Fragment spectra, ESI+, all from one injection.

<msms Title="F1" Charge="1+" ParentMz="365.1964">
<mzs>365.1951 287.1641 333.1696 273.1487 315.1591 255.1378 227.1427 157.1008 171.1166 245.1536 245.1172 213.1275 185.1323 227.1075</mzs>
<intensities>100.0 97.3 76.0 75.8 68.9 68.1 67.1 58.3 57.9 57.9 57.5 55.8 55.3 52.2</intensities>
<label>"C20H29O6+ (precursor)" "C18H23O3+" "C19H25O5+" "C17H21O3+" "C19H23O4+" "C17H19O2+" "C16H19O+" "C12H13+" "C13H15+" "C16H21O2+" "C15H17O3+" "C15H17O+" "C14H17+" ""</label>
</msms>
Likely formula C20H28O6 ([M+H]+, ion C20H29O6+). RT 333 s.

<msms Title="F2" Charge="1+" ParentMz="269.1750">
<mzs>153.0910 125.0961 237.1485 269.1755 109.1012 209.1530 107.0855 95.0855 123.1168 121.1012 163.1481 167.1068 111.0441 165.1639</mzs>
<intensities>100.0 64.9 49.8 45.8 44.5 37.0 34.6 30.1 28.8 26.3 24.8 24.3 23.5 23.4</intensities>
<label>"C9H13O2+" "C8H13O+" "C14H21O3+" "C15H25O4+ (precursor)" "C8H13+" "C13H21O2+" "C8H11+" "C7H11+" "C9H15+" "C9H13+" "C12H19+" "C10H15O2+" "C6H7O2+" "C12H21+"</label>
</msms>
The ion is C15H25O4+. RT 333 s.

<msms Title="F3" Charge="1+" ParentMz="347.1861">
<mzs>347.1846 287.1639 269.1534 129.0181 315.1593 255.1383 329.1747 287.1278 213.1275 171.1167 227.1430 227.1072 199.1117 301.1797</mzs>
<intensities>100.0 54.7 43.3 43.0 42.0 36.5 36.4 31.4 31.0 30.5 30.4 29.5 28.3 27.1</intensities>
<label>"C20H27O5+ (precursor)" "C18H23O3+" "C18H21O2+" "C5H5O4+" "C19H23O4+" "C17H19O2+" "C20H25O4+" "C17H19O4+" "C15H17O+" "C13H15+" "C16H19O+" "C15H15O2+" "C14H15O+" "C19H25O3+"</label>
</msms>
The ion is C20H27O5+. RT 336 s.

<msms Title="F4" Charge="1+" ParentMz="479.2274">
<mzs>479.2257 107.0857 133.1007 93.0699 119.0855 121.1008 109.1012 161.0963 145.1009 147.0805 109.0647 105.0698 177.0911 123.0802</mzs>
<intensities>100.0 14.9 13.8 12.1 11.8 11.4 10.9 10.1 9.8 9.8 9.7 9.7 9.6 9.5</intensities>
<label>"C25H35O9+ (precursor)" "C8H11+" "C10H13+" "C7H9+" "C9H11+" "C9H13+" "C8H13+" "C11H13O+" "C11H13+" "C10H11O+" "C7H9O+" "C8H9+" "C11H13O2+" "C8H11O+"</label>
</msms>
The ion is C25H35O9+. RT 337 s.

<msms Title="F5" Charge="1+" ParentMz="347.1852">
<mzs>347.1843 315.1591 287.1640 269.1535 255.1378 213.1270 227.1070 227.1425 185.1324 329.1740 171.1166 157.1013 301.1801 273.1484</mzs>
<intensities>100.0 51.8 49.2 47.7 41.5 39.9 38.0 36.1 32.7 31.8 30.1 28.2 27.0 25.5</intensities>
<label>"C20H27O5+ (precursor)" "C19H23O4+" "C18H23O3+" "C18H21O2+" "C17H19O2+" "C15H17O+" "C15H15O2+" "C16H19O+" "C14H17+" "C20H25O4+" "C13H15+" "C12H13+" "C19H25O3+" "C17H21O3+"</label>
</msms>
The ion is C20H27O5+. RT 341 s.

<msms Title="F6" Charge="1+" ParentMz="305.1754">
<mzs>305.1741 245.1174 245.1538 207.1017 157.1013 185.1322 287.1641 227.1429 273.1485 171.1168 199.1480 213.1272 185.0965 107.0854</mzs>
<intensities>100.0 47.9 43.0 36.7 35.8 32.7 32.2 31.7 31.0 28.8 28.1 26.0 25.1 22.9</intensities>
<label>"C18H25O4+ (precursor)" "C15H17O3+" "C16H21O2+" "C12H15O3+" "C12H13+" "C14H17+" "C18H23O3+" "C16H19O+" "C17H21O3+" "C13H15+" "C15H19+" "C15H17O+" "C13H13O+" "C8H11+"</label>
</msms>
The ion is C18H25O4+. RT 341 s.

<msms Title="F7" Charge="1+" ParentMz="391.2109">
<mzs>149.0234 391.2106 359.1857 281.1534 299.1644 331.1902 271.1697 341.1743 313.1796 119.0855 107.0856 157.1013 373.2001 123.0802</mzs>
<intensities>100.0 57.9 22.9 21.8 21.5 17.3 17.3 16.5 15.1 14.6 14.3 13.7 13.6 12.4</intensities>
<label>"C8H5O3+" "C22H31O6+ (precursor)" "C21H27O5+" "C19H21O2+" "C19H23O3+" "C20H27O4+" "C18H23O2+" "C21H25O4+" "C20H25O3+" "C9H11+" "C8H11+" "C12H13+" "C22H29O5+" "C8H11O+"</label>
</msms>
The ion is C22H31O6+. RT 344 s.

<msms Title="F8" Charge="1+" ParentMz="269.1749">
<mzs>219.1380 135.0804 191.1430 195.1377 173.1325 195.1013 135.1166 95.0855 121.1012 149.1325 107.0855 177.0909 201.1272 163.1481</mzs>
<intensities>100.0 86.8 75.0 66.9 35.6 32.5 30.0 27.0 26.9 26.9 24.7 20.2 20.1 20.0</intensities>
<label>"C14H19O2+" "C9H11O+" "C13H19O+" "C12H19O2+" "C13H17+" "C11H15O3+" "C10H15+" "C7H11+" "C9H13+" "C11H17+" "C8H11+" "" "C14H17O+" "C12H19+"</label>
</msms>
The ion is C15H25O4+. RT 348 s.

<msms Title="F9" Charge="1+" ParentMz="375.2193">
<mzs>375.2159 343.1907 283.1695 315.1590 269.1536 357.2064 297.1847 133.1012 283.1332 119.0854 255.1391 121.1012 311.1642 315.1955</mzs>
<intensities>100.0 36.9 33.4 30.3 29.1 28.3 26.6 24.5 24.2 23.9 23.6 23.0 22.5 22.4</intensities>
<label>"C22H31O5+ (precursor)" "C21H27O4+" "C19H23O2+" "C19H23O4+" "C18H21O2+" "C22H29O4+" "C20H25O2+" "C10H13+" "" "C9H11+" "C17H19O2+" "C9H13+" "C20H23O3+" "C20H27O3+"</label>
</msms>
The ion is C22H31O5+. RT 348 s.

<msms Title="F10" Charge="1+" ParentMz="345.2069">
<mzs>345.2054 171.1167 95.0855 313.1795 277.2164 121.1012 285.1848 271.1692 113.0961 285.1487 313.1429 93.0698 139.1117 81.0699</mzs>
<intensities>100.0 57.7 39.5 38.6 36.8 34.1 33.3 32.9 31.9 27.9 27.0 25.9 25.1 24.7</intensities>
<label>"C21H29O4+ (precursor)" "C13H15+" "C7H11+" "C20H25O3+" "" "C9H13+" "C19H25O2+" "C18H23O2+" "C7H13O+" "C18H21O3+" "" "C7H9+" "C9H15O+" "C6H9+"</label>
</msms>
The ion is C21H29O4+. RT 349 s.

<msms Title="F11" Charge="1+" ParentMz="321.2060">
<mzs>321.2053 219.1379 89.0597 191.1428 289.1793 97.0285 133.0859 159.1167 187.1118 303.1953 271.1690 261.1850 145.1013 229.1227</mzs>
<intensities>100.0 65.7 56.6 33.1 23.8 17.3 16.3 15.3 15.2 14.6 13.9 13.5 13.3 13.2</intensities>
<label>"C19H29O4+ (precursor)" "C14H19O2+" "" "C13H19O+" "C18H25O3+" "C5H5O2+" "" "C12H15+" "C13H15O+" "C19H27O3+" "C18H23O2+" "C17H25O2+" "C11H13+" ""</label>
</msms>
The ion is C19H29O4+. RT 349 s.

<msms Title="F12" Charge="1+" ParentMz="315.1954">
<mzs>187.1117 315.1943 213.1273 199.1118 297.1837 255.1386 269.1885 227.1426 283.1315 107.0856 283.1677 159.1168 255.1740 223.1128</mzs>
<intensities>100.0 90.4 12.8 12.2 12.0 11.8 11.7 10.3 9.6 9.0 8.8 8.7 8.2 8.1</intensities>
<label>"C13H15O+" "C20H27O3+ (precursor)" "C15H17O+" "C14H15O+" "C20H25O2+" "C17H19O2+" "" "C16H19O+" "" "C8H11+" "" "C12H15+" "C18H23O+" ""</label>
</msms>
The ion is C20H27O3+. RT 351 s.

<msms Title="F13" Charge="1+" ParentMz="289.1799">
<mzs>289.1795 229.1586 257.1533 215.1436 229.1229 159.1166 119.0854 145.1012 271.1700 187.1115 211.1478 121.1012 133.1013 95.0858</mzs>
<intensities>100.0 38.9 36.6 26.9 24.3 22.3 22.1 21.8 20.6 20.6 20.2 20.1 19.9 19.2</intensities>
<label>"C18H25O3+ (precursor)" "C16H21O+" "C17H21O2+" "C15H19O+" "C15H17O2+" "C12H15+" "C9H11+" "C11H13+" "C18H23O2+" "C13H15O+" "C16H19+" "C9H13+" "C10H13+" "C7H11+"</label>
</msms>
The ion is C18H25O3+. RT 354 s.

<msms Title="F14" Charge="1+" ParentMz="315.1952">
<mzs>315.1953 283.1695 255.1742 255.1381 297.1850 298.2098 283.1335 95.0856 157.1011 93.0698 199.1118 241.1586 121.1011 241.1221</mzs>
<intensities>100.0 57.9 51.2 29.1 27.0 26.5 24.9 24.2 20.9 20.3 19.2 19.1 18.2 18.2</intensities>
<label>"C20H27O3+ (precursor)" "C19H23O2+" "C18H23O+" "C17H19O2+" "C20H25O2+" "" "" "C7H11+" "C12H13+" "C7H9+" "C14H15O+" "C17H21O+" "C9H13+" "C16H17O2+"</label>
</msms>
The ion is C20H27O3+. RT 356 s.

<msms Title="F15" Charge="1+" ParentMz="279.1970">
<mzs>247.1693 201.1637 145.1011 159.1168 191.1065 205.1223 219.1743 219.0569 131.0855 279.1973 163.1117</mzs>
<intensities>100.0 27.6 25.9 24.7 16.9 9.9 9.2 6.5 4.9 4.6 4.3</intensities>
<label>"C16H23O2+" "C15H21+" "C11H13+" "C12H15+" "C12H15O2+" "C13H17O2+" "C15H23O+" "" "C10H11+" "C17H27O3+ (precursor)" "C11H15O+"</label>
</msms>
The ion is C17H27O3+. RT 357 s.

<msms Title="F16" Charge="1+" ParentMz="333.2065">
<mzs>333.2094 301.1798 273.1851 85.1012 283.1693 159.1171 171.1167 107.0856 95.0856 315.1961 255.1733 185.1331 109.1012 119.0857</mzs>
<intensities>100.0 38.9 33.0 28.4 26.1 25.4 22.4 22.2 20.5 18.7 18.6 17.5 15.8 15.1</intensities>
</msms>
Unknown. RT 363 s.

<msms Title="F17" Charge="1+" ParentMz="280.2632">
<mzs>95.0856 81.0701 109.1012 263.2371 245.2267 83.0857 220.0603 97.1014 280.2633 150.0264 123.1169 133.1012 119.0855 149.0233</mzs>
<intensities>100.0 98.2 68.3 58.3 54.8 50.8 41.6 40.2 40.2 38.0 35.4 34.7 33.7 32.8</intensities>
<label>"C7H11+" "C6H9+" "C8H13+" "C18H31O+" "C18H29+" "C6H11+" "" "C7H13+" "C18H34NO+ (precursor)" "" "C9H15+" "C10H13+" "C9H11+" ""</label>
</msms>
The ion is C18H34NO+. RT 367 s.

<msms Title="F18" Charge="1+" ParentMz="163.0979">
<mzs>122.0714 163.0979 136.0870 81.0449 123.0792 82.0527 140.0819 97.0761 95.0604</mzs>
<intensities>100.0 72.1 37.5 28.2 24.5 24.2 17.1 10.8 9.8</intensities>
<label>"C6H8N3+" "C8H11N4+ (precursor)" "C7H10N3+" "C4H5N2+" "C6H9N3+•" "" "" "C5H9N2+" "C5H7N2+"</label>
</msms>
The ion is C8H11N4+. RT 376 s.

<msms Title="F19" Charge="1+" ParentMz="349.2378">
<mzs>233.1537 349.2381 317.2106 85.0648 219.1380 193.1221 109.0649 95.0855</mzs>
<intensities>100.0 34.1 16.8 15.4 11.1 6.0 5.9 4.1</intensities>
<label>"C15H21O2+" "C21H33O4+ (precursor)" "C20H29O3+" "C5H9O+" "C14H19O2+" "C12H17O2+" "C7H9O+" "C7H11+"</label>
</msms>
Likely formula C21H32O4 ([M+H]+, ion C21H33O4+). RT 376 s.

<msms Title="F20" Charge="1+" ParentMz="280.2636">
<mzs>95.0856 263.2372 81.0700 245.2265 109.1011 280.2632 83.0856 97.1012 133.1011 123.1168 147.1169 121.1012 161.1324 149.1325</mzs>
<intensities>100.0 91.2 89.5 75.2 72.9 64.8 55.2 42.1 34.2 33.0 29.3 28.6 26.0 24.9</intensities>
<label>"C7H11+" "C18H31O+" "C6H9+" "C18H29+" "C8H13+" "C18H34NO+ (precursor)" "C6H11+" "C7H13+" "C10H13+" "C9H15+" "C11H15+" "C9H13+" "" "C11H17+"</label>
</msms>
The ion is C18H34NO+. RT 377 s.

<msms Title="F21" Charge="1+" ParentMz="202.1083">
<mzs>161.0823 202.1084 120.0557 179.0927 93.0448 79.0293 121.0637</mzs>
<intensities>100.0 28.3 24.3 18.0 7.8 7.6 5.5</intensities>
<label>"C8H9N4+" "C10H12N5+ (precursor)" "C6H6N3+" "" "C5H5N2+" "C4H3N2+" ""</label>
</msms>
The ion is C10H12N5+. RT 378 s.

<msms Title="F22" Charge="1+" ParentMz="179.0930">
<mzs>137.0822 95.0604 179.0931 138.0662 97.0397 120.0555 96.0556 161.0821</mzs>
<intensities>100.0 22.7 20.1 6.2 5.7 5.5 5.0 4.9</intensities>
<label>"C6H9N4+" "C5H7N2+" "C8H11N4O+ (precursor)" "C6H8N3O+" "C4H5N2O+" "C6H6N3+" "C4H6N3+" "C8H9N4+"</label>
</msms>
The ion is C8H11N4O+. RT 382 s.

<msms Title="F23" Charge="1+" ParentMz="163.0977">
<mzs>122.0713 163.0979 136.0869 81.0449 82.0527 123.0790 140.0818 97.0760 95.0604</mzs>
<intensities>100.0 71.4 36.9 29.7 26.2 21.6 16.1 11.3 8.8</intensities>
<label>"C6H8N3+" "C8H11N4+ (precursor)" "C7H10N3+" "C4H5N2+" "" "C6H9N3+•" "" "C5H9N2+" "C5H7N2+"</label>
</msms>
The ion is C8H11N4+. RT 383 s.

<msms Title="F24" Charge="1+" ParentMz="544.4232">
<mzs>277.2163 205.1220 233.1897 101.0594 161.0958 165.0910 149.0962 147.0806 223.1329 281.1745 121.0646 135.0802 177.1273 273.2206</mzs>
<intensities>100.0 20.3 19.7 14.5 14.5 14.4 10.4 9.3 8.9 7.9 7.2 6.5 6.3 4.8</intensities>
<label>"C18H29O2+" "C13H17O2+" "C16H25O+" "C5H9O2+" "C11H13O+" "C10H13O2+" "C10H13O+" "C10H11O+" "C13H19O3+" "C16H25O4+" "C8H9O+" "C9H11O+" "C12H17O+" "C19H29O+"</label>
</msms>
Likely formula C30H54O7 ([M+NH4]+, ion C30H58NO7+). RT 383 s.

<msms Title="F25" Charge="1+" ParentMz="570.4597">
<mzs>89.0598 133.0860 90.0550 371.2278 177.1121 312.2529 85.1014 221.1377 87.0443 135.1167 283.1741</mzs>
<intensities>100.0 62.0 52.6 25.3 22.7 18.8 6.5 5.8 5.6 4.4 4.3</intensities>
<label>"C4H9O2+" "C6H13O3+" "" "C16H35O9+" "C8H17O4+" "C18H34NO3+" "C6H13+" "C10H21O5+" "C4H7O2+" "C10H15+" "C12H27O7+"</label>
</msms>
The ion is C29H64NO9+. RT 383 s.

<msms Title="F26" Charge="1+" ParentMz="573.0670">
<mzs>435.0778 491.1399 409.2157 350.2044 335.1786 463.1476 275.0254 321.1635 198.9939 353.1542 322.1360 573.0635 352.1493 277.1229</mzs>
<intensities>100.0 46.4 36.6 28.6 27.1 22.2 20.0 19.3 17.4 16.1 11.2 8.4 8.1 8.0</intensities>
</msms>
No annotation. RT 387 s.

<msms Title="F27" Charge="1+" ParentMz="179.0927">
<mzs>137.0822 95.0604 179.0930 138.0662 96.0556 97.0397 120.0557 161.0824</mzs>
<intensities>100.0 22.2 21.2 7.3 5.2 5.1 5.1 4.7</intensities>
<label>"C6H9N4+" "C5H7N2+" "C8H11N4O+ (precursor)" "C6H8N3O+" "C4H6N3+" "C4H5N2O+" "C6H6N3+" "C8H9N4+"</label>
</msms>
The ion is C8H11N4O+. RT 387 s.

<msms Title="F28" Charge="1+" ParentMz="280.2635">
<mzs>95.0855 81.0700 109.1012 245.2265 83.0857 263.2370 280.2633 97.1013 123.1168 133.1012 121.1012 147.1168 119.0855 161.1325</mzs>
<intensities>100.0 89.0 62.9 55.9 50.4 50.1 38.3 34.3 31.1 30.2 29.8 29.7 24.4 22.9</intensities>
<label>"C7H11+" "C6H9+" "C8H13+" "C18H29+" "C6H11+" "C18H31O+" "C18H34NO+ (precursor)" "C7H13+" "C9H15+" "C10H13+" "C9H13+" "C11H15+" "C9H11+" ""</label>
</msms>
The ion is C18H34NO+. Likely class: Fatty Acyls. RT 388 s.

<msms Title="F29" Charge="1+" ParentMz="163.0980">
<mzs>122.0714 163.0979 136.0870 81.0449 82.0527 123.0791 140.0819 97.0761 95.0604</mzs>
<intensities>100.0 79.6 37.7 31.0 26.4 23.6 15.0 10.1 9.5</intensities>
<label>"C6H8N3+" "C8H11N4+ (precursor)" "C7H10N3+" "C4H5N2+" "" "C6H9N3+•" "" "C5H9N2+" "C5H7N2+"</label>
</msms>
The ion is C8H11N4+. RT 389 s.

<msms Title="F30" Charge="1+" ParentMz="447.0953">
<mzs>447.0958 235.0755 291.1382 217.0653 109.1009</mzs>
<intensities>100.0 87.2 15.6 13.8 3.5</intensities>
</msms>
No confident match or formula. RT 391 s.

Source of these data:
Source given for the study: environmental samples
Mass spectrometer: Q Exactive
Extract: solid phase extraction (PPL), methanol
Method: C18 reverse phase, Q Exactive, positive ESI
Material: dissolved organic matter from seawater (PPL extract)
Title: Lab ETNP 2017 and 2018
